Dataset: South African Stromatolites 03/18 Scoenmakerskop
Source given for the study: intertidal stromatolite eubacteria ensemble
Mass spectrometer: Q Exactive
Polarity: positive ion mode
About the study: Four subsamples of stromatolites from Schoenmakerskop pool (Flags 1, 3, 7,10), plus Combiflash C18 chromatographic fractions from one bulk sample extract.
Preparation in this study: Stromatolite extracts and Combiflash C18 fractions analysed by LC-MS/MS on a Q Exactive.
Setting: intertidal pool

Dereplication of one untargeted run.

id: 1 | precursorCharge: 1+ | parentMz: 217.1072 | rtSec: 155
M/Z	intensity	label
83.0494	15	C5H7O+
89.0599	13	C4H9O2+
101.0598	14	C5H9O2+
111.0442	66	C6H7O2+
127.0754	6	C7H11O2+ (C3H6O3 lost)
129.0547	19	C6H9O3+ (C4H8O2 lost)
155.0704	100	C8H11O3+ (C2H6O2 lost)
173.0811	94	C8H13O4+ (C2H4O lost)
199.0967	11	C10H15O4+ (H2O lost)
217.1073	68	C10H17O5+ (precursor)
Ion formula C10H17O5+; adduct and structure open.

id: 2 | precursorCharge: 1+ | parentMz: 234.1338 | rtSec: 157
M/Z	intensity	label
83.0493	3
89.0598	4
101.0598	4
111.0441	21	C6H7O2+
129.0546	6	C6H9O3+
155.0703	34	C8H11O3+ (C2H9NO2 lost)
173.0809	48	C8H13O4+ (C2H7NO lost)
199.0965	7	C10H15O4+ (H2O + NH3 lost)
217.1072	100	C10H17O5+ (NH3 lost)
Ion formula C10H20NO5+; adduct and structure open.

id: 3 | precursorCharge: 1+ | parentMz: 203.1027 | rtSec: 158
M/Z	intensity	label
102.0551	100	C4H8NO2+
114.0551	16	C5H8NO2+ (C3H7NO2 lost)
145.0973	20	C6H13N2O2+ (C2H2O2 lost)
Ion formula C8H15N2O4+; adduct and structure open.

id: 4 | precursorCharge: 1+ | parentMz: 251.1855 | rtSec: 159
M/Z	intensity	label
99.0806	7	C6H11O+
115.0762	3
117.0911	100	C6H13O2+
175.1333	15	C9H19O3+ (C3H8O2 lost)
251.1859	23	C12H27O5+ (precursor)
Ion C12H27O5+, likely [M+H]+ of C12H26O5; structure open. Class: Organooxygen compounds.
Ranked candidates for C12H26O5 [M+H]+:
  CC(O)COCC(C)OC(C)COCC(C)O 0.29
  Tetrapropylene glycol, CC(O)COC(C)COC(C)COC(C)CO 0.18
  CC(O)COC(C)COCC(C)OCC(C)O 0.17
  1-[2-[2-(2-hydroxypropoxy)propoxy]propoxy]propan-2-ol, CC(O)COCC(C)OCC(C)OCC(C)O 0.09
  3-[3-[3-(3-hydroxypropoxy)propoxy]propoxy]propan-1-ol, OCCCOCCCOCCCOCCCO 0.09
  none of these 0.18

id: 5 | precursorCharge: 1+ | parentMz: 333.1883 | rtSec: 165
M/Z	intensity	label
163.0728	100	C6H7N6+
165.0884	7	C6H9N6+
177.0884	10	C7H9N6+
195.0990	17
207.0990	6
209.1146	3
225.1096	32
239.1253	18	C9H15N6O2+ (C3H10O3 lost)
Ion C12H25N6O5+, likely [M+H]+ of C12H24N6O5; structure open.
Ranked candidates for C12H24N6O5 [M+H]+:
  COCN(COC)c1nc(NCO)nc(N(COC)COC)n1 0.47
  COCNc1nc(N(CO)COC)nc(N(COC)COC)n1 0.30
  none of these 0.23
